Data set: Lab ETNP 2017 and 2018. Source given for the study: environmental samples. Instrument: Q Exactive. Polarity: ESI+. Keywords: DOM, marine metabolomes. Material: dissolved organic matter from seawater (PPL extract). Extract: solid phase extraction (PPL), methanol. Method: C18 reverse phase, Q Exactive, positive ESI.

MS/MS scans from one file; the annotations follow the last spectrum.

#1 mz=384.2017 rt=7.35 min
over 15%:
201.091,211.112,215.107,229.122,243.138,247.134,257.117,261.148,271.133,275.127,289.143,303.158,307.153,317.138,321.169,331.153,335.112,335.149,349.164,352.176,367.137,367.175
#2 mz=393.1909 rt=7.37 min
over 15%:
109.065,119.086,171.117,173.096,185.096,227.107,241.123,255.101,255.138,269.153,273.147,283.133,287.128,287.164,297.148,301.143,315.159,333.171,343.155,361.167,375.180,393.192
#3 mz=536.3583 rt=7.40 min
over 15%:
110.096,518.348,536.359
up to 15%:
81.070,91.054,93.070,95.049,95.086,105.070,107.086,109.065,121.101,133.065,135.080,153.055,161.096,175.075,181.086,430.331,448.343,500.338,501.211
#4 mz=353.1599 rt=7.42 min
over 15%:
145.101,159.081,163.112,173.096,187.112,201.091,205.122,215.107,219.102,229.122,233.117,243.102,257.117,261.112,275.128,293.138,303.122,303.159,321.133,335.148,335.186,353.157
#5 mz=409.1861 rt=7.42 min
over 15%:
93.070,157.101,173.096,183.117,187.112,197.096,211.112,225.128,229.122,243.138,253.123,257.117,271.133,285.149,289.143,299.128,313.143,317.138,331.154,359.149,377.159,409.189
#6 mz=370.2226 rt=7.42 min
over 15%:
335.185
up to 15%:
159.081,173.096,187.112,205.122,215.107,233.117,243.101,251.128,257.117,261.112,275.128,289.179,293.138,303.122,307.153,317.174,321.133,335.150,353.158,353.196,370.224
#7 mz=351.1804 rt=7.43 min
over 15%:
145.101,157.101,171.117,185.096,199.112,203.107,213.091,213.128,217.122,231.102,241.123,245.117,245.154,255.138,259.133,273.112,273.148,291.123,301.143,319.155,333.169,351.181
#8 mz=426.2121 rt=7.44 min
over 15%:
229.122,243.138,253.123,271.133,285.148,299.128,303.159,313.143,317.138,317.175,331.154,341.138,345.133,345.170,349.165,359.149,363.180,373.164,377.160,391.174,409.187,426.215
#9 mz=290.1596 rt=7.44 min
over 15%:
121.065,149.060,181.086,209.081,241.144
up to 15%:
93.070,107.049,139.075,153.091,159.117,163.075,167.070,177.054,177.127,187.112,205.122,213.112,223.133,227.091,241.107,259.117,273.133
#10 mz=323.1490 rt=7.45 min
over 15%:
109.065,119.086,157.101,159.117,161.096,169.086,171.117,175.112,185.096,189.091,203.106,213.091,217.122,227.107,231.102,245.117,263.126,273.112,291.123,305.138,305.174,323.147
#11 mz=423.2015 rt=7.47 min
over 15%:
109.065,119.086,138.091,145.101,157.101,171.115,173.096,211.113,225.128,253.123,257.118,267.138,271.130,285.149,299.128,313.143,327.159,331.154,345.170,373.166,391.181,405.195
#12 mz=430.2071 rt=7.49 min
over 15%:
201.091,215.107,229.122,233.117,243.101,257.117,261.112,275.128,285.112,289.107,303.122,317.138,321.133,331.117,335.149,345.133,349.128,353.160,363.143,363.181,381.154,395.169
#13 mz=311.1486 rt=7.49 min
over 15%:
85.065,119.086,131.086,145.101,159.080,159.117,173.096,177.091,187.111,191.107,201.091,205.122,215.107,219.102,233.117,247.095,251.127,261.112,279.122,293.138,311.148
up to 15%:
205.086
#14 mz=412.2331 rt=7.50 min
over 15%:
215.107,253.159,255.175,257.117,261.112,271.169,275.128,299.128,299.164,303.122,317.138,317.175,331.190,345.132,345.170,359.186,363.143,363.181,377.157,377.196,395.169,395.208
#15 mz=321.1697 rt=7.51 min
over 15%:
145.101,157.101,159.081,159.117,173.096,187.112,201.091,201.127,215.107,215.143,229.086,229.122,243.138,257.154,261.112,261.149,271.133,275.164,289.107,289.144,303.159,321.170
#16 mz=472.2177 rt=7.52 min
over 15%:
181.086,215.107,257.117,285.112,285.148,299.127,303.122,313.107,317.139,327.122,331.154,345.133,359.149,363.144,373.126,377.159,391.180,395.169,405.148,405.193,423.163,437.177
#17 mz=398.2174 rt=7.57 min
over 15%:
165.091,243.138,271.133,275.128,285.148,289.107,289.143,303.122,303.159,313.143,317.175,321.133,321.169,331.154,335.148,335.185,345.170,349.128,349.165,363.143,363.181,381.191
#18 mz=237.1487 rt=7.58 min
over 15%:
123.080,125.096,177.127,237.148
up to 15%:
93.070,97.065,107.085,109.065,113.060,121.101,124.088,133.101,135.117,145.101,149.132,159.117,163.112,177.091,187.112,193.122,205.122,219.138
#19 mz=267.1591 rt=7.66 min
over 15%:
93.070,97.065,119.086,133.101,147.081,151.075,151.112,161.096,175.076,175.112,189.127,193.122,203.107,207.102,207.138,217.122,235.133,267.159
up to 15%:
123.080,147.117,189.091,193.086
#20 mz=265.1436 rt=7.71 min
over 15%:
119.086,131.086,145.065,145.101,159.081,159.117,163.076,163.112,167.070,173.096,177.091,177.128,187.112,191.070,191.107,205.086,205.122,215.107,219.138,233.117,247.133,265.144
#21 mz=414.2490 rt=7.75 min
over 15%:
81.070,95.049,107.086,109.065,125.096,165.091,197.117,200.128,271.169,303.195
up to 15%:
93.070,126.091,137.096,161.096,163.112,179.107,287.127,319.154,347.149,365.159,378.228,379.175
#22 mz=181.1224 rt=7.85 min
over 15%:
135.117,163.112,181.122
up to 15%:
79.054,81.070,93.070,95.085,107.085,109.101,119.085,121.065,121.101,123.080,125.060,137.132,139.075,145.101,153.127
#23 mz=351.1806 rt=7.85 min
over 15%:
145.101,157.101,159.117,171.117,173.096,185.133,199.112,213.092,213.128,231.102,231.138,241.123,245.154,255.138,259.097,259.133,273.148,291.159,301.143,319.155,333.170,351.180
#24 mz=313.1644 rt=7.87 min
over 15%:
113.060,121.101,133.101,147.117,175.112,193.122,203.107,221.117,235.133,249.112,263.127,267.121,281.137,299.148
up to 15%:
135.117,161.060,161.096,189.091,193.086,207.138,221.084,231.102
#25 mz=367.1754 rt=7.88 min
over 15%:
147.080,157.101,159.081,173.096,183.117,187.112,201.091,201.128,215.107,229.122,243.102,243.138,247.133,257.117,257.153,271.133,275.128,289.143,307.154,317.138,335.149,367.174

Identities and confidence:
1 (384.2017): Composition C19H30NO7+; not identified further.
Fragment ions: 367.175 C19H27O7+; 352.176 C18H26NO6+; 349.164 C19H25O6+; 335.149 C18H23O6+; 331.153 C19H23O5+; 321.169 C18H25O5+; 317.138 C18H21O5+; 307.153 C17H23O5+; 303.158 C18H23O4+; 289.143 C17H21O4+; 275.127 C16H19O4+; 271.133 C17H19O3+; 261.148 C16H21O3+; 257.117 C16H17O3+; 247.134 C15H19O3+; 243.138 C16H19O2+; 211.112 C15H15O+; 201.091 C13H13O2+
2 (393.1909): Composition C21H29O7+; not identified further.
Fragment ions: 393.192 precursor; 375.180 C21H27O6+; 343.155 C20H23O5+; 333.171 C19H25O5+; 315.159 C19H23O4+; 301.143 C18H21O4+; 297.148 C19H21O3+; 287.164 C18H23O3+; 287.128 C17H19O4+; 283.133 C18H19O3+; 269.153 C18H21O2+; 255.138 C17H19O2+; 241.123 C16H17O2+; 227.107 C15H15O2+; 185.096 C13H13O+; 173.096 C12H13O+; 171.117 C13H15+; 119.086 C9H11+; 109.065 C7H9O+
3 (536.3583): Composition C30H50NO7+; not identified further.
Fragment ions: 536.359 precursor; 518.348 C30H48NO6+; 500.338 C30H46NO5+; 448.343 C27H46NO4+; 430.331 C27H44NO3+; 181.086 C10H13O3+; 175.075 C11H11O2+; 161.096 C11H13O+; 153.055 C8H9O3+; 135.080 C9H11O+; 133.065 C9H9O+; 121.101 C9H13+; 110.096 C7H12N+; 109.065 C7H9O+; 107.086 C8H11+; 105.070 C8H9+; 95.086 C7H11+; 95.049 C6H7O+; 93.070 C7H9+; 91.054 C7H7+; 81.070 C6H9+
4 (353.1599): Unknown.
5 (409.1861): No confident match or formula.
6 (370.2226): Ion C19H32NO6+, likely [M+NH4]+ of C19H28O6; structure open. Estimated probability 0.98.
Fragment ions: 370.224 precursor; 353.196 C19H29O6+; 335.185 C19H27O5+; 317.174 C19H25O4+; 307.153 C17H23O5+; 293.138 C16H21O5+; 289.179 C18H25O3+; 275.128 C16H19O4+; 251.128 C14H19O4+; 205.122 C13H17O2+; 187.112 C13H15O+
7 (351.1804): Composition C19H27O6+; not identified further.
Fragment ions: 351.181 precursor; 333.169 C19H25O5+; 319.155 C18H23O5+; 301.143 C18H21O4+; 291.123 C16H19O5+; 273.148 C17H21O3+; 273.112 C16H17O4+; 259.133 C16H19O3+; 255.138 C17H19O2+; 245.154 C16H21O2+; 245.117 C15H17O3+; 241.123 C16H17O2+; 231.102 C14H15O3+; 217.122 C14H17O2+; 213.128 C15H17O+; 203.107 C13H15O2+; 199.112 C14H15O+; 185.096 C13H13O+; 171.117 C13H15+; 157.101 C12H13+; 145.101 C11H13+
8 (426.2121): No confident match or formula.
9 (290.1596): Ion C13H24NO6+, likely [M+NH4]+ of C13H20O6; structure open. Estimated probability 0.98.
Fragment ions: 273.133 C13H21O6+; 259.117 C12H19O6+; 241.107 C12H17O5+; 213.112 C11H17O4+; 209.081 C11H13O4+; 181.086 C10H13O3+; 177.054 C10H9O3+; 163.075 C10H11O2+; 153.091 C9H13O2+; 149.060 C9H9O2+; 121.065 C8H9O+; 93.070 C7H9+
Candidates for C13H20O6 [M+NH4]+, with the chance of each: trimethyl hept-4-ene-1,1,7-tricarboxylate, COC(=O)CCC=CCCC(C(=O)OC)C(=O)OC (11%); C=C(C(=O)OC)C(CCCCC(=O)OC)C(=O)OC (in silico) (3%); other (86%)
10 (323.1490): Composition C17H23O6+; not identified further.
Fragment ions: 323.147 precursor; 305.138 C17H21O5+; 291.123 C16H19O5+; 273.112 C16H17O4+; 245.117 C15H17O3+; 231.102 C14H15O3+; 227.107 C15H15O2+; 217.122 C14H17O2+; 213.091 C14H13O2+; 203.106 C13H15O2+; 189.091 C12H13O2+; 185.096 C13H13O+; 175.112 C12H15O+; 171.117 C13H15+; 169.086 C9H13O3+; 161.096 C11H13O+; 159.117 C12H15+; 157.101 C12H13+; 119.086 C9H11+; 109.065 C7H9O+
11 (423.2015): Ion C22H31O8+, likely [M+H]+ of C22H30O8; structure open. Estimated probability 0.91.
Fragment ions: 345.170 C20H25O5+; 331.154 C19H23O5+; 327.159 C20H23O4+; 313.143 C19H21O4+; 285.149 C18H21O3+; 257.118 C16H17O3+; 225.128 C16H17O+; 211.113 C15H15O+; 173.096 C12H13O+; 157.101 C12H13+; 145.101 C11H13+; 119.086 C9H11+; 109.065 C7H9O+
12 (430.2071): Ion C20H32NO9+, likely [M+NH4]+ of C20H28O9; structure open.
Fragment ions: 395.169 C20H27O8+; 381.154 C19H25O8+; 363.143 C19H23O7+; 353.160 C18H25O7+; 349.128 C18H21O7+; 345.133 C19H21O6+; 335.149 C18H23O6+; 331.117 C18H19O6+; 321.133 C17H21O6+; 317.138 C18H21O5+; 303.122 C17H19O5+; 285.112 C17H17O4+; 233.117 C14H17O3+; 229.122 C15H17O2+; 215.107 C14H15O2+; 201.091 C13H13O2+
13 (311.1486): Composition C16H23O6+; not identified further.
Fragment ions: 311.148 precursor; 293.138 C16H21O5+; 279.122 C15H19O5+; 261.112 C15H17O4+; 251.127 C14H19O4+; 233.117 C14H17O3+; 219.102 C13H15O3+; 215.107 C14H15O2+; 205.122 C13H17O2+; 205.086 C12H13O3+; 201.091 C13H13O2+; 191.107 C12H15O2+; 187.111 C13H15O+; 177.091 C11H13O2+; 173.096 C12H13O+; 159.117 C12H15+; 159.080 C11H11O+; 145.101 C11H13+; 131.086 C10H11+; 119.086 C9H11+; 85.065 C5H9O+
14 (412.2331): Ion C21H34NO7+, likely [M+NH4]+ of C21H30O7; structure open.
Fragment ions: 395.208 C21H31O7+; 377.196 C21H29O6+; 363.181 C20H27O6+; 359.186 C21H27O5+; 345.170 C20H25O5+; 331.190 C20H27O4+; 317.175 C19H25O4+; 317.138 C18H21O5+; 299.164 C19H23O3+; 299.128 C18H19O4+; 271.169 C18H23O2+; 255.175 C18H23O+; 253.159 C18H21O+; 215.107 C14H15O2+
15 (321.1697): Composition C18H25O5+; not identified further.
Fragment ions: 321.170 precursor; 303.159 C18H23O4+; 289.144 C17H21O4+; 275.164 C17H23O3+; 271.133 C17H19O3+; 261.149 C16H21O3+; 261.112 C15H17O4+; 257.154 C17H21O2+; 243.138 C16H19O2+; 229.122 C15H17O2+; 215.143 C15H19O+; 215.107 C14H15O2+; 201.127 C14H17O+; 201.091 C13H13O2+; 187.112 C13H15O+; 173.096 C12H13O+; 159.117 C12H15+; 159.081 C11H11O+; 157.101 C12H13+; 145.101 C11H13+
16 (472.2177): Composition C22H34NO10+; not identified further.
Fragment ions: 395.169 C20H27O8+; 377.159 C20H25O7+; 363.144 C19H23O7+; 359.149 C20H23O6+; 345.133 C19H21O6+; 331.154 C19H23O5+; 327.122 C19H19O5+; 257.117 C16H17O3+; 215.107 C14H15O2+; 181.086 C10H13O3+
17 (398.2174): Ion C20H32NO7+, likely [M+NH4]+ of C20H28O7; structure open. Estimated probability 0.99.
Fragment ions: 381.191 C20H29O7+; 363.181 C20H27O6+; 349.165 C19H25O6+; 345.170 C20H25O5+; 335.185 C19H27O5+; 335.148 C18H23O6+; 331.154 C19H23O5+; 321.169 C18H25O5+; 321.133 C17H21O6+; 317.175 C19H25O4+; 313.143 C19H21O4+; 303.159 C18H23O4+; 303.122 C17H19O5+; 289.143 C17H21O4+; 285.148 C18H21O3+; 271.133 C17H19O3+; 165.091 C10H13O2+
18 (237.1487): Composition C14H21O3+; not identified further.
Fragment ions: 237.148 precursor; 219.138 C14H19O2+; 205.122 C13H17O2+; 193.122 C12H17O2+; 187.112 C13H15O+; 177.127 C12H17O+; 177.091 C11H13O2+; 163.112 C11H15O+; 159.117 C12H15+; 149.132 C11H17+; 145.101 C11H13+; 135.117 C10H15+; 133.101 C10H13+; 125.096 C8H13O+; 123.080 C8H11O+; 121.101 C9H13+; 113.060 C6H9O2+; 109.065 C7H9O+; 107.085 C8H11+; 97.065 C6H9O+; 93.070 C7H9+
19 (267.1591): Composition C15H23O4+; not identified further.
Fragment ions: 267.159 precursor; 235.133 C14H19O3+; 217.122 C14H17O2+; 207.138 C13H19O2+; 207.102 C12H15O3+; 203.107 C13H15O2+; 193.122 C12H17O2+; 193.086 C11H13O3+; 189.127 C13H17O+; 189.091 C12H13O2+; 175.112 C12H15O+; 161.096 C11H13O+; 151.112 C10H15O+; 151.075 C9H11O2+; 147.117 C11H15+; 147.081 C10H11O+; 133.101 C10H13+; 123.080 C8H11O+; 119.086 C9H11+; 97.065 C6H9O+; 93.070 C7H9+
20 (265.1436): Composition C15H21O4+; not identified further. Estimated probability 1.00.
Fragment ions: 265.144 precursor; 247.133 C15H19O3+; 233.117 C14H17O3+; 219.138 C14H19O2+; 215.107 C14H15O2+; 205.122 C13H17O2+; 205.086 C12H13O3+; 191.107 C12H15O2+; 191.070 C11H11O3+; 187.112 C13H15O+; 177.128 C12H17O+; 177.091 C11H13O2+; 173.096 C12H13O+; 167.070 C9H11O3+; 163.112 C11H15O+; 163.076 C10H11O2+; 159.117 C12H15+; 159.081 C11H11O+; 145.101 C11H13+; 145.065 C10H9O+; 131.086 C10H11+; 119.086 C9H11+
21 (414.2490): Ion C21H36NO7+, likely [M+H]+ of C21H35NO7; structure open. Estimated probability 0.87.
Fragment ions: 378.228 C21H32NO5+; 319.154 C18H23O5+; 303.195 C19H27O3+; 271.169 C18H23O2+; 200.128 C10H18NO3+; 197.117 C11H17O3+; 179.107 C11H15O2+; 165.091 C10H13O2+; 163.112 C11H15O+; 161.096 C11H13O+; 137.096 C9H13O+; 126.091 C7H12NO+; 125.096 C8H13O+; 109.065 C7H9O+; 107.086 C8H11+; 95.049 C6H7O+; 93.070 C7H9+; 81.070 C6H9+
22 (181.1224): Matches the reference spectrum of Dihydroactinidiolide. Formula C11H16O2, ion [M+H]+, structure C12(C)CCCC(C)(C)C1=CC(=O)O2.
Fragment ions: 181.122 precursor; 163.112 C11H15O+; 153.127 C10H17O+; 145.101 C11H13+; 139.075 C8H11O2+; 137.132 C10H17+; 135.117 C10H15+; 125.060 C7H9O2+; 123.080 C8H11O+; 121.101 C9H13+; 119.085 C9H11+; 109.101 C8H13+; 107.085 C8H11+; 95.085 C7H11+; 93.070 C7H9+; 81.070 C6H9+
23 (351.1806): Composition C19H27O6+; not identified further. Estimated probability 1.00.
Fragment ions: 351.180 precursor; 333.170 C19H25O5+; 319.155 C18H23O5+; 301.143 C18H21O4+; 291.159 C17H23O4+; 273.148 C17H21O3+; 259.133 C16H19O3+; 255.138 C17H19O2+; 245.154 C16H21O2+; 241.123 C16H17O2+; 231.138 C15H19O2+; 231.102 C14H15O3+; 213.128 C15H17O+; 199.112 C14H15O+; 185.133 C14H17+; 173.096 C12H13O+; 171.117 C13H15+; 159.117 C12H15+; 157.101 C12H13+; 145.101 C11H13+
24 (313.1644): Ion C16H25O6+, likely [M+H]+ of C16H24O6; structure open.
Fragment ions: 299.148 C15H23O6+; 281.137 C15H21O5+; 263.127 C15H19O4+; 249.112 C14H17O4+; 235.133 C14H19O3+; 231.102 C14H15O3+; 221.117 C13H17O3+; 207.138 C13H19O2+; 203.107 C13H15O2+; 193.122 C12H17O2+; 193.086 C11H13O3+; 175.112 C12H15O+; 161.096 C11H13O+; 161.060 C10H9O2+; 147.117 C11H15+; 135.117 C10H15+; 133.101 C10H13+; 121.101 C9H13+; 113.060 C6H9O2+
25 (367.1754): Composition C19H27O7+; not identified further. Estimated probability 1.00.
Fragment ions: 367.174 precursor; 335.149 C18H23O6+; 317.138 C18H21O5+; 307.154 C17H23O5+; 289.143 C17H21O4+; 275.128 C16H19O4+; 271.133 C17H19O3+; 257.153 C17H21O2+; 257.117 C16H17O3+; 247.133 C15H19O3+; 243.138 C16H19O2+; 229.122 C15H17O2+; 215.107 C14H15O2+; 201.128 C14H17O+; 201.091 C13H13O2+; 187.112 C13H15O+; 183.117 C14H15+; 173.096 C12H13O+; 159.081 C11H11O+; 157.101 C12H13+; 147.080 C10H11O+
